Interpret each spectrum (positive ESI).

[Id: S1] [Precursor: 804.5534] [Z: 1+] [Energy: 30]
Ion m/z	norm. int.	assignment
86.0963	0.03
184.0734	1.00	C5H15NO4P+
Assignment: Lipid PC 38:7 (C46H78NO8P, [M+H]+); chains and positions are not fixed. Confidence 1.00. RT 482 s.

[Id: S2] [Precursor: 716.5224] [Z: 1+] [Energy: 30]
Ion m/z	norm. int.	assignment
86.0963	0.02
184.0734	1.00	C5H15NO4P+
Assignment: C39H75NO8P+; most likely C39H74NO8P as [M+H]+. No structure assigned. Likely class: Glycerophospholipids. Confidence 0.97. RT 483 s.

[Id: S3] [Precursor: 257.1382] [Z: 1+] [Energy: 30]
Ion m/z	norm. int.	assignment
109.1011	0.99	C8H13+
110.9537	0.82
113.0592	1.00	C6H9O2+
Assignment: The ion is C13H21O5+. Another ion of the same compound would help confirm this. Confidence 0.90. RT 485 s.

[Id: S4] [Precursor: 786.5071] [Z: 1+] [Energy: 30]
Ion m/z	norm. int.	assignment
91.0541	0.34	C7H7+
93.0702	0.13	C7H9+
95.0856	0.26	C7H11+
105.0701	0.24	C8H9+
107.0852	0.23	C8H11+
109.1016	0.12	C8H13+
119.0856	0.43	C9H11+
121.1010	0.24	C9H13+
131.0854	0.32	C10H11+
133.1014	0.19	C10H13+
147.1174	0.16	C11H15+
150.0963	0.12
161.1331	0.11	C12H17+
171.1169	0.12	C13H15+
184.0736	0.79	C5H15NO4P+
203.1787	0.21	C15H23+
241.7379	0.11
359.2596	0.40	C26H33N+•
361.2749	0.24	C26H35N+•
386.4529	0.12
486.1574	0.13
645.4868	1.00	C43H65O4+
Assignment: The ion is C45H73NO8P+. Likely class: Glycerophospholipids. Confidence 1.00. RT 492 s.

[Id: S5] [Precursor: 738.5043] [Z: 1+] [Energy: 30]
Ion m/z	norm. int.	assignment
86.0964	0.17	C5H12N+
119.8612	0.09
146.9817	1.00	C2H5NaO4P+
155.8618	0.09
184.0737	0.18
225.9753	0.08	C4H5NO8P+
263.0700	0.08
388.3911	0.10	C25H51NNa+
533.4586	0.31	C37H59NO+•
555.4384	0.66
597.4875	0.09
679.4310	0.34	C36H65NaO8P+
738.5107	0.25	precursor
Assignment: The ion is C39H74NNaO8P+. Likely class: Glycerophospholipids. Confidence 0.98. RT 493 s.

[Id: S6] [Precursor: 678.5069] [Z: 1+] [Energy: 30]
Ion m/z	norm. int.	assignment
86.0963	0.03
184.0733	1.00	C5H15NO4P+
Assignment: PC 28:0, C36H72NO8P, [M+H]+; phosphatidylcholine by its class-specific fragments. RT 494 s.

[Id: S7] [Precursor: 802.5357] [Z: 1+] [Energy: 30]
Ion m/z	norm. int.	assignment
86.0963	0.26	C5H12N+
93.0698	0.02
95.0854	0.04
109.1010	0.02
121.1010	0.02
146.9818	0.91	C2H5NaO4P+
184.0732	0.30
463.2213	0.03
465.2378	0.02
597.4877	0.25	C39H65O4+
598.4892	0.02
619.4697	1.00
620.4731	0.09
743.4619	0.34	C41H69NaO8P+
744.4650	0.03
802.5351	0.22	precursor
Assignment: C44H78NNaO8P+; most likely C44H78NO8P as [M+Na]+. No structure assigned. Likely class: Glycerophospholipids. Confidence 0.95. RT 497 s.

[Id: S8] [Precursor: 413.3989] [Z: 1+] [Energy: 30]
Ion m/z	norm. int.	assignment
55.0540	0.10	C4H7+
57.0698	0.53	C4H9+
61.0281	0.06	C2H5O2+
69.0698	0.47	C5H9+
71.0854	0.42	C5H11+
81.0698	0.04
83.0854	0.65	C6H11+
85.1010	0.30	C6H13+
88.1119	0.02
95.0856	0.02
97.1010	1.00	C7H13+
99.1170	0.04
109.1012	0.02
111.1166	0.63	C8H15+
123.1166	0.02
125.1323	0.22	C9H17+
139.1479	0.05	C10H19+
189.0156	0.02
301.1411	0.08
312.7549	0.04
Assignment: C26H53O3+; most likely C26H52O3 as [M+H]+. No structure assigned. Confidence 0.98. RT 498 s.

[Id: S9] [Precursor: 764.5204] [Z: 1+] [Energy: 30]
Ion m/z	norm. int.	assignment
86.0962	0.29	C5H12N+
95.0856	0.08	C7H11+
113.0795	0.03
146.9816	1.00	C2H5NaO4P+
184.0741	0.09
463.2229	0.04
559.4731	0.27
581.4531	0.97
582.4571	0.09
623.4958	0.04
705.4465	0.42	C38H67NaO8P+
764.5198	0.26	precursor
Assignment: C41H76NNaO8P+; most likely C41H76NO8P as [M+Na]+. No structure assigned. Likely class: Glycerophospholipids. Confidence 0.97. RT 500 s.

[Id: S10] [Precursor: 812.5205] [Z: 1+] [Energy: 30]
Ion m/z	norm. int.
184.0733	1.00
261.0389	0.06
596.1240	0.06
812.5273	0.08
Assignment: The ion is C45H76NNaO8P+. Likely class: Glycerophospholipids. Another ion of the same compound would help confirm this. Confidence 0.98. RT 504 s.

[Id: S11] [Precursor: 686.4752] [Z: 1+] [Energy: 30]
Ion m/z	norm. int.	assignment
81.0695	0.08	C6H9+
82.9617	0.06
84.0804	0.09	C5H10N+
95.0857	0.10	C7H11+
163.1485	0.12	C12H19+
285.2431	0.23
545.4575	1.00
Assignment: Lipid: PE 32:3 (C37H68NO8P, [M+H]+). Sum composition; the individual chains are not resolved. RT 507 s.

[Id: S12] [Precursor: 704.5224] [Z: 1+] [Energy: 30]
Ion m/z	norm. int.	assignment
86.0963	0.02
184.0733	1.00	C5H15NO4P+
Assignment: C38H75NO8P+; most likely C38H74NO8P as [M+H]+. No structure assigned. Likely class: Glycerophospholipids. Confidence 0.96. RT 508 s.

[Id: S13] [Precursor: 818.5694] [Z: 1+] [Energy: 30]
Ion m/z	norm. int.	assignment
86.0964	0.04	C5H12N+
184.0732	1.00	C5H15NO4P+
Assignment: C47H81NO8P+; most likely C47H80NO8P as [M+H]+. No structure assigned. Likely class: Glycerophospholipids. Confidence 0.94. RT 508 s.

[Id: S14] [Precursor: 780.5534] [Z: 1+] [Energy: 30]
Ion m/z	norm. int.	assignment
86.0963	0.03
184.0735	1.00	C5H15NO4P+
Assignment: C44H79NO8P+; most likely C44H78NO8P as [M+H]+. No structure assigned. Likely class: Glycerophospholipids. Confidence 1.00. RT 512 s.

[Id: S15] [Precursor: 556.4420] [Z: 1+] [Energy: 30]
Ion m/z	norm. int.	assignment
89.0597	0.93	C4H9O2+
94.0241	0.48
133.0862	1.00	C6H13O3+
146.8786	0.36
340.0661	0.41
368.9189	0.41
Assignment: C28H62NO9+; most likely C28H58O9 as [M+NH4]+. No structure assigned. Likely class: Organooxygen compounds. Confidence 0.92. RT 515 s.
Chance of each structure for C28H58O9 [M+NH4]+: Octaethylene glycol monododecyl ether, CCCCCCCCCCCCOCCOCCOCCOCCOCCOCCOCCOCCO, p=46%; CCCCCCOCCOCCOCCOCCOCCOCCOCCOCCOCCCCCC, p=13%; CCCCCCCOCCOCCOCCOCCOCCOCCOCCOCCOCCCCC, p=11%; not listed, p=30%

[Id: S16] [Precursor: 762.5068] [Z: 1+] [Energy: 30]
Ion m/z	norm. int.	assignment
81.0698	0.17	C6H9+
83.0855	0.03
91.0541	0.11	C7H7+
93.0697	0.12	C7H9+
95.0854	0.19	C7H11+
105.0696	0.07	C8H9+
107.0854	0.09	C8H11+
109.1010	0.11	C8H13+
117.0696	0.08	C9H9+
119.0853	0.11	C9H11+
121.1010	0.10	C9H13+
123.1167	0.07	C9H15+
131.0854	0.11	C10H11+
133.1010	0.09	C10H13+
135.1168	0.06	C10H15+
145.1012	0.06	C11H13+
147.1169	0.06	C11H15+
149.1326	0.03
159.1166	0.06	C12H15+
161.1326	0.05	C12H17+
184.0733	0.04
201.1636	0.07	C15H21+
263.2366	0.06	C18H31O+
328.2636	0.06	C22H34NO+
337.2737	0.56	C21H37O3+
391.2859	0.03
621.4877	1.00	C41H65O4+
622.4896	0.08
Assignment: [M+H]+ of PE 38:7, C43H72NO8P (rule-based lipid annotation). RT 515 s.

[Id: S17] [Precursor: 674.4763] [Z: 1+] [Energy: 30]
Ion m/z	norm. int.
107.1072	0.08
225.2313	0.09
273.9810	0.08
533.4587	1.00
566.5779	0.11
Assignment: Fragments are those of a phosphatidylethanolamine. Mass fits PE 31:2, C36H68NO8P, as [M+H]+. RT 516 s.

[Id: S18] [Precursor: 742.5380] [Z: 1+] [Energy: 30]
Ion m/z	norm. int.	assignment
86.0963	0.02
184.0734	1.00	C5H15NO4P+
Assignment: C41H77NO8P+; most likely C41H76NO8P as [M+H]+. No structure assigned. Likely class: Glycerophospholipids. Confidence 0.98. RT 517 s.

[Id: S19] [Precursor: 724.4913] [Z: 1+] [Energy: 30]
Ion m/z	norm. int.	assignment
79.0540	0.03
81.0698	0.11	C6H9+
83.0855	0.05	C6H11+
91.0541	0.09	C7H7+
93.0698	0.04
95.0852	0.15	C7H11+
97.1013	0.03
102.0913	0.05	C5H12NO+
105.0699	0.04	C8H9+
107.0856	0.05	C8H11+
109.1013	0.10	C8H13+
111.1167	0.05	C8H15+
117.0699	0.05	C9H9+
119.0859	0.09	C9H11+
121.1016	0.07	C9H13+
123.1168	0.05	C9H15+
131.0858	0.07	C10H11+
133.1010	0.05	C10H13+
135.1166	0.03
145.1015	0.07	C11H13+
184.0736	0.04
201.1646	0.05
299.2580	0.62	C18H35O3+
328.2650	0.06
340.3225	0.06
341.3240	0.04
583.4726	1.00	C38H63O4+
584.4767	0.09
Assignment: Level 3: PE 35:5 | C40H70NO8P | [M+H]+. RT 520 s.

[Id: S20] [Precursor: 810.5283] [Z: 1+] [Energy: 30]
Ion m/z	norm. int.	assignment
86.0962	0.08	C5H12N+
102.0552	0.04
124.9992	0.03
146.9822	0.03
184.0732	1.00	C5H15NO4P+
185.0764	0.28
186.0780	0.20
187.0812	0.05
611.5098	0.03
631.4699	0.02
Assignment: The ion is C44H77NO10P+. Likely class: Glycerophospholipids. Confidence 1.00. RT 526 s.
Chance of each structure: CCCCCCCCCCCCCCCC(=O)OCC(COP(=O)([O-])OCC[N+](C)(C)C)OC(=O)CCCC=CCC1C=CC(=O)C1=CC1OC1CCCCC as [M+H]+, p=10%; CCCCCC(=O)C=CC=CCCCCCCCC(=O)OCC(COP(=O)(O)OCC[N+](C)(C)C)OC(=O)CCCCCCCCc1oc(CCC)c(C)c1C as [M+H]+, p=9%; CCC=CCC(O)C=CC=CCCCCCCCC(=O)OC(COC(=O)CCCCCCCCc1oc(CCC)c(C)c1C)COP(=O)(O)OCC[N+](C)(C)C as [M+H]+, p=7%; CCC=CCC=CC=CC(O)CCCCCCCC(=O)OC(COC(=O)CCCCCCCCc1oc(CCC)c(C)c1C)COP(=O)(O)OCC[N+](C)(C)C as [M+H]+, p=7%; CCCCCC=CC=CC(=O)CCCCCCCC(=O)OCC(COP(=O)(O)OCC[N+](C)(C)C)OC(=O)CCCCCCCCc1oc(CCC)c(C)c1C as [M+H]+, p=7%; not listed, p=60%

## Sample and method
Species: Caenorhabditis elegans
Acquired on: Thermo Orbitrap ID-X Tribrid
Material: whole worms (day 1 adults)
Method: positive mode lipidomics, C18
Medium: NGM plates with OP50, 51 mM NaCl
Genotype: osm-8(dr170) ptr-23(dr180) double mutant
Time: day 1 adult
Run details: sample source: C.Elegans tissue
Title: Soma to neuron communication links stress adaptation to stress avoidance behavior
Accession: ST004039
